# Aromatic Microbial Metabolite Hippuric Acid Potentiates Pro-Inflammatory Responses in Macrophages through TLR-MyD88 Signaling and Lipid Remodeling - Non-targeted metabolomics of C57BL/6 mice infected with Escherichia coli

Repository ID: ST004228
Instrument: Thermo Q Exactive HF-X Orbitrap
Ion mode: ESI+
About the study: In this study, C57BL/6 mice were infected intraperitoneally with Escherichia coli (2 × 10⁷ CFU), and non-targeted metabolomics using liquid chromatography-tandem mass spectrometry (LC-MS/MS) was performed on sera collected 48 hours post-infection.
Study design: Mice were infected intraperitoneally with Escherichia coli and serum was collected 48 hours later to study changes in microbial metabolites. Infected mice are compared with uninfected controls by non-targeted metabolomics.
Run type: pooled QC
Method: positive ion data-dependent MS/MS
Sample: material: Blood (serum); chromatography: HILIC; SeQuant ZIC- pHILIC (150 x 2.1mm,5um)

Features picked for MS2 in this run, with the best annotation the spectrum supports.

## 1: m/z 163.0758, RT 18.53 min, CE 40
Masse 57.0704, Int. 0.08
Masse 77.0389, Int. 0.04
Masse 79.0543, Int. 0.04
Masse 80.9313, Int. 0.04
Masse 89.0601, Int. 0.11
Masse 91.0542, Int. 0.03
Masse 95.0493, Int. 0.03
Masse 100.0250, Int. 0.03
Masse 105.0338, Int. 1.00 <C7H5O+ loss of C3H6O>
Masse 107.0704, Int. 0.03
Masse 107.0854, Int. 0.03
Masse 117.0704, Int. 0.07 <C9H9+ loss of CH2O2>
Masse 121.0653, Int. 0.03
Masse 121.9582, Int. 0.09
Masse 133.0287, Int. 0.05 <C8H5O2+ loss of C2H6>
Masse 135.0446, Int. 0.08 <C8H7O2+ loss of C2H4>
Masse 145.0654, Int. 0.10 <C10H9O+ loss of H2O>
Masse 163.0756, Int. 0.34 <precursor>
-> Likely formula C10H10O2 ([M+H]+, ion C10H11O2+).
Structure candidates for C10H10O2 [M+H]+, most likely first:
- Allyl benzoate, C=CCOC(=O)c1ccccc1, p=41%
- Benzoylacetone, CC(=O)CC(=O)c1ccccc1, p=18%
- 4-hydroxy-1-phenylbut-3-en-1-one, O=C(CC=CO)c1ccccc1, p=4%
- something else, p=37%

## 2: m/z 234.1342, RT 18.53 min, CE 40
Masse 55.0546, Int. 0.04
Masse 83.0494, Int. 0.08 <C5H7O+>
Masse 89.0600, Int. 0.06 <C4H9O2+>
Masse 101.0600, Int. 0.07 <C5H9O2+>
Masse 111.0443, Int. 0.27 <C6H7O2+>
Masse 112.0735, Int. 0.06
Masse 129.0553, Int. 0.05 <C6H9O3+>
Masse 144.9933, Int. 0.22
Masse 155.0707, Int. 0.28 <C8H11O3+ loss of C2H9NO2>
Masse 173.0813, Int. 0.41 <C8H13O4+ loss of C2H7NO>
Masse 178.1227, Int. 0.03
Masse 199.0973, Int. 0.04 <C10H15O4+ loss of H2O + NH3>
Masse 217.1076, Int. 1.00 <C10H17O5+ loss of NH3>
-> Ion formula C10H20NO5+; adduct and structure open.

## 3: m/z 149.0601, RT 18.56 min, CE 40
Masse 65.0389, Int. 0.47 <C5H5+ loss of C4H4O2>
Masse 93.0338, Int. 0.22 <C6H5O+ loss of C3H4O>
Masse 105.0338, Int. 0.06 <C7H5O+ loss of C2H4O>
Masse 111.0441, Int. 0.11 <C6H7O2+ loss of C3H2>
Masse 121.0286, Int. 1.00 <C7H5O2+ loss of C2H4>
Masse 121.0396, Int. 0.36
Masse 149.0601, Int. 0.08 <precursor>
-> Ion formula C9H9O2+; adduct and structure open.
Structure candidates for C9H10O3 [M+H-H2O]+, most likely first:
- Ethyl salicylate, CCOC(=O)c1ccccc1O, p=23%
- 2-Ethoxybenzoic acid, CCOc1ccccc1C(=O)O, p=3%
- something else, p=74%

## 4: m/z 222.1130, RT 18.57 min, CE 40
Masse 58.0655, Int. 0.26 <C3H8N+>
Masse 91.0545, Int. 0.21 <C7H7+>
Masse 107.0495, Int. 0.10 <C7H7O+>
Masse 118.0416, Int. 0.08 <C8H6O+•>
Masse 119.0498, Int. 0.35 <C8H7O+>
Masse 135.0440, Int. 0.23 <C8H7O2+ loss of C4H9NO>
Masse 149.0237, Int. 0.28 <C8H5O3+ loss of C4H11N>
Masse 163.0398, Int. 0.26 <C9H7O3+ loss of C3H9N>
Masse 178.1230, Int. 0.24 <C11H16NO+ loss of CO2>
Masse 222.1133, Int. 1.00 <precursor>
-> Ion formula C12H16NO3+; adduct and structure open.

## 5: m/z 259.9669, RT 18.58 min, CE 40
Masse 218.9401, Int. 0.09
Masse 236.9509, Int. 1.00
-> Unknown.

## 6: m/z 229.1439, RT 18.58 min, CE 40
Masse 55.0543, Int. 0.08 <C4H7+>
Masse 57.0703, Int. 0.16 <C4H9+>
Masse 72.9137, Int. 0.06
Masse 81.0701, Int. 0.07 <C6H9+>
Masse 95.0853, Int. 0.09 <C7H11+>
Masse 99.0080, Int. 1.00 <C4H3O3+>
Masse 117.0182, Int. 0.18 <C4H5O4+>
Masse 143.9134, Int. 0.07
Masse 183.1202, Int. 0.07
Masse 224.1278, Int. 0.07
-> Likely formula C12H20O4 ([M+H]+, ion C12H21O4+).
Structure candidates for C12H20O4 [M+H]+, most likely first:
- bis(2-methylpropyl) (E)-but-2-enedioate, CC(C)COC(=O)C=CC(=O)OCC(C)C, p=30%
- Dibutyl maleate, CCCCOC(=O)C=CC(=O)OCCCC, p=29%
- bis(2-methylpropyl) 2-methylidenepropanedioate, C=C(C(=O)OCC(C)C)C(=O)OCC(C)C, p=5%
- something else, p=36%

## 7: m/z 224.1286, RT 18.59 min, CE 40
Masse 56.0302, Int. 0.01
Masse 58.0654, Int. 0.09 <C3H8N+>
Masse 60.0810, Int. 0.05 <C3H10N+>
Masse 77.0387, Int. 0.03 <C6H5+>
Masse 79.0544, Int. 0.16 <C6H7+>
Masse 91.0545, Int. 0.12 <C7H7+>
Masse 93.0701, Int. 0.50 <C7H9+>
Masse 95.0494, Int. 0.03 <C6H7O+>
Masse 103.0542, Int. 0.02
Masse 105.0451, Int. 0.01
Masse 119.0493, Int. 0.05 <C8H7O+>
Masse 121.0652, Int. 0.19 <C8H9O+>
Masse 149.0235, Int. 0.02
Masse 150.0271, Int. 0.06
Masse 165.0551, Int. 0.33 <C9H9O3+ loss of C3H9N>
Masse 178.0582, Int. 0.01
Masse 224.1286, Int. 1.00 <precursor>
-> Ion formula C12H18NO3+; adduct and structure open.
Structure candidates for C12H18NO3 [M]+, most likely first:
- tyrosine betaine, C[N+](C)(C)C(Cc1ccc(O)cc1)C(=O)O, p=10%
- C[N+](C)(C)CC(OC(=O)O)c1ccccc1 (in silico), p=5%
- something else, p=85%

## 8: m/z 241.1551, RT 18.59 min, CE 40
Masse 71.0494, Int. 0.03
Masse 83.0856, Int. 0.03
Masse 125.1076, Int. 0.74 <C7H13N2+>
Masse 126.0412, Int. 0.02
Masse 126.0914, Int. 0.12 <C7H12NO+>
Masse 171.1132, Int. 1.00 <C8H15N2O2+ loss of C4H6O>
Masse 172.0975, Int. 0.04 <C8H14NO3+ loss of C4H7N>
Masse 195.1412, Int. 0.02
Masse 217.9527, Int. 0.07
Masse 234.9628, Int. 0.04
Masse 235.9632, Int. 0.24
Masse 236.9593, Int. 0.03
Masse 241.1553, Int. 0.78 <precursor>
-> Tentative composition C12H21N2O3+.

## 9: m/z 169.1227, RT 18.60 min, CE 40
Masse 55.0546, Int. 0.25 <C4H7+>
Masse 67.0544, Int. 0.34 <C5H7+>
Masse 69.0456, Int. 0.18
Masse 81.0701, Int. 0.82 <C6H9+ loss of C4H8O2>
Masse 91.0539, Int. 0.21 <C7H7+ loss of C3H10O2>
Masse 93.0701, Int. 0.63 <C7H9+ loss of C3H8O2>
Masse 95.0856, Int. 0.30 <C7H11+ loss of C3H6O2>
Masse 105.0697, Int. 0.27 <C8H9+ loss of C2H8O2>
Masse 107.0857, Int. 1.00 <C8H11+ loss of C2H6O2>
Masse 109.0651, Int. 0.52 <C7H9O+ loss of C3H8O>
Masse 109.1013, Int. 0.67 <C8H13+ loss of C2H4O2>
Masse 111.0805, Int. 0.27 <C7H11O+ loss of C3H6O>
Masse 123.0810, Int. 0.37 <C8H11O+ loss of C2H6O>
Masse 123.1167, Int. 0.96 <C9H15+ loss of CH2O2>
Masse 133.1013, Int. 0.29 <C10H13+ loss of 2 H2O>
Masse 151.1125, Int. 0.25 <C10H15O+ loss of H2O>
Masse 169.1207, Int. 0.26 <precursor>
-> Ion formula C10H17O2+; adduct and structure open.

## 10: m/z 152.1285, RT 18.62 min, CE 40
Masse 59.0495, Int. 0.54 <C3H7O+ loss of C3H11NO2>
Masse 73.0649, Int. 1.00 <C4H9O+ loss of C2H9NO2>
Masse 89.0599, Int. 0.35 <C4H9O2+ loss of C2H9NO>
Masse 117.0907, Int. 0.08 <C6H13O2+ loss of H2O + NH3>
Masse 135.1017, Int. 0.28 <C6H15O3+ loss of NH3>
-> Likely formula C6H14O3 ([M+NH4]+, ion C6H18NO3+). Likely class: Organooxygen compounds.
Structure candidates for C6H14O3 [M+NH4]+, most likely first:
- 2-(2-Ethoxyethoxy)ethanol, CCOCCOCCO, p=60%
- something else, p=40%

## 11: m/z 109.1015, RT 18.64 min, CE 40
Masse 67.0544, Int. 0.71 <C5H7+ loss of C3H6>
Masse 79.0548, Int. 0.07 <C6H7+ loss of C2H6>
Masse 81.0700, Int. 0.39 <C6H9+ loss of C2H4>
Masse 109.1014, Int. 1.00 <precursor>
-> Ion formula C8H13+; adduct and structure open.

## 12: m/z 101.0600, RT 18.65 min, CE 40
Masse 55.0546, Int. 0.99 <C4H7+ loss of CH2O2>
Masse 59.0494, Int. 0.42 <C3H7O+ loss of C2H2O>
Masse 83.0493, Int. 0.65 <C5H7O+ loss of H2O>
Masse 101.0600, Int. 1.00 <precursor>
-> Likely formula C5H8O2 ([M+H]+, ion C5H9O2+).
Structure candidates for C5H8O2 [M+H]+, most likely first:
- 5-valerolactone, O=C1CCCCO1, p=24%
- pent-2-enoic acid, CCC=CC(=O)O, p=9%
- 4-ethyloxetan-2-one, CCC1CC(=O)O1, p=5%
- something else, p=62%

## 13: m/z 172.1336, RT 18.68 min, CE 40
Masse 55.0546, Int. 0.11 <C4H7+>
Masse 59.0496, Int. 0.05 <C3H7O+>
Masse 67.0545, Int. 0.60 <C5H7+>
Masse 69.0700, Int. 0.05 <C5H9+>
Masse 81.0701, Int. 0.11 <C6H9+ loss of C3H9NO2>
Masse 83.0855, Int. 0.08 <C6H11+ loss of C3H7NO2>
Masse 91.0540, Int. 0.05 <C7H7+ loss of C2H11NO2>
Masse 95.0857, Int. 0.08 <C7H11+ loss of C2H7NO2>
Masse 109.1015, Int. 1.00 <C8H13+ loss of CH5NO2>
Masse 111.0441, Int. 0.09
Masse 111.0808, Int. 0.05 <C7H11O+ loss of C2H7NO>
Masse 119.0856, Int. 0.09 <C9H11+ loss of 2 H2O + NH3>
Masse 125.1072, Int. 0.05
Masse 126.0927, Int. 0.10
Masse 126.1114, Int. 0.37
Masse 137.0965, Int. 0.05 <C9H13O+ loss of H2O + NH3>
Masse 155.0704, Int. 0.04
Masse 155.1067, Int. 0.20 <C9H15O2+ loss of NH3>
-> Ion formula C9H18NO2+; adduct and structure open.

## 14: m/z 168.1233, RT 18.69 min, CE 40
Masse 59.0493, Int. 0.16 <C3H7O+>
Masse 89.0599, Int. 1.00 <C4H9O2+ loss of C2H9NO2>
Masse 96.9132, Int. 0.13
Masse 98.0602, Int. 0.45
Masse 123.0115, Int. 0.87
Masse 142.0073, Int. 0.13
Masse 151.0968, Int. 0.46 <C6H15O4+ loss of NH3>
Masse 151.1108, Int. 0.13
-> Ion formula C6H18NO4+; adduct and structure open.

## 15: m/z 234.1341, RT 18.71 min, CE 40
Masse 55.0548, Int. 0.05 <C4H7+>
Masse 83.0493, Int. 0.11 <C5H7O+>
Masse 89.0597, Int. 0.06 <C4H9O2+>
Masse 101.0601, Int. 0.08 <C5H9O2+>
Masse 111.0443, Int. 0.30 <C6H7O2+>
Masse 112.0740, Int. 0.04
Masse 129.0550, Int. 0.05 <C6H9O3+>
Masse 144.9936, Int. 0.23
Masse 155.0707, Int. 0.31 <C8H11O3+ loss of C2H9NO2>
Masse 173.0815, Int. 0.36 <C8H13O4+ loss of C2H7NO>
Masse 178.1223, Int. 0.04
Masse 193.1063, Int. 0.02
Masse 199.0966, Int. 0.04 <C10H15O4+ loss of H2O + NH3>
Masse 217.1075, Int. 1.00 <C10H17O5+ loss of NH3>
-> Ion formula C10H20NO5+; adduct and structure open.

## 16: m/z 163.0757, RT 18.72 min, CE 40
Masse 55.0545, Int. 0.06 <C4H7+>
Masse 57.0702, Int. 0.11
Masse 77.0389, Int. 0.03
Masse 80.9312, Int. 0.05
Masse 81.0700, Int. 0.04 <C6H9+ loss of C4H2O2>
Masse 89.0599, Int. 0.14
Masse 91.0545, Int. 0.04
Masse 95.0492, Int. 0.05 <C6H7O+ loss of C4H4O>
Masse 100.0248, Int. 0.03
Masse 101.0963, Int. 0.03
Masse 105.0337, Int. 1.00 <C7H5O+ loss of C3H6O>
Masse 107.0857, Int. 0.04 <C8H11+ loss of C2O2>
Masse 117.0705, Int. 0.06 <C9H9+ loss of CH2O2>
Masse 121.9579, Int. 0.09
Masse 133.0288, Int. 0.05 <C8H5O2+ loss of C2H6>
Masse 135.0443, Int. 0.08 <C8H7O2+ loss of C2H4>
Masse 145.0649, Int. 0.11 <C10H9O+ loss of H2O>
Masse 163.0754, Int. 0.37 <precursor>
-> Ion formula C10H11O2+; adduct and structure open.
Structure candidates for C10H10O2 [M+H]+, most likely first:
- Benzoylacetone, CC(=O)CC(=O)c1ccccc1, p=35%
- something else, p=65%

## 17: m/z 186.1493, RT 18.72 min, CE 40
Masse 55.0546, Int. 0.61 <C4H7+>
Masse 61.9193, Int. 0.62
Masse 79.0540, Int. 0.58 <C6H7+>
Masse 107.0857, Int. 0.83 <C8H11+ loss of C2H9NO2>
Masse 123.1172, Int. 0.76 <C9H15+ loss of CH5NO2>
Masse 140.1069, Int. 0.86 <C8H14NO+ loss of C2H6O>
Masse 170.1182, Int. 1.00 <C9H16NO2+ loss of CH4>
Masse 177.8225, Int. 0.55
-> Ion formula C10H20NO2+; adduct and structure open.

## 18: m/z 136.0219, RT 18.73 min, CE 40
Masse 81.0734, Int. 0.01
Masse 95.0491, Int. 0.01
Masse 98.9024, Int. 0.01
Masse 109.0110, Int. 0.08 <C6H5S+ loss of HCN>
Masse 119.0196, Int. 0.01
Masse 136.0219, Int. 1.00 <precursor>
-> Ion formula C7H6NS+; adduct and structure open.

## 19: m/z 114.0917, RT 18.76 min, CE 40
Masse 69.0701, Int. 1.00 <C5H9+ loss of CH3NO>
Masse 70.0732, Int. 0.37
Masse 74.9377, Int. 0.27
Masse 80.0579, Int. 0.36
Masse 97.0655, Int. 0.33 <C6H9O+ loss of NH3>
Masse 97.0846, Int. 0.27
-> Ion formula C6H12NO+; adduct and structure open.

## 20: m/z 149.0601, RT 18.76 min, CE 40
Masse 65.0389, Int. 0.43 <C5H5+ loss of C4H4O2>
Masse 93.0336, Int. 0.22 <C6H5O+ loss of C3H4O>
Masse 105.0338, Int. 0.06 <C7H5O+ loss of C2H4O>
Masse 111.0445, Int. 0.10 <C6H7O2+ loss of C3H2>
Masse 121.0286, Int. 1.00 <C7H5O2+ loss of C2H4>
Masse 121.0399, Int. 0.38
Masse 149.0598, Int. 0.08 <precursor>
-> Ion formula C9H9O2+; adduct and structure open.
Structure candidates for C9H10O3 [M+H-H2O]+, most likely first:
- Ethyl salicylate, CCOC(=O)c1ccccc1O, p=23%
- 2-Ethoxybenzoic acid, CCOc1ccccc1C(=O)O, p=3%
- something else, p=74%
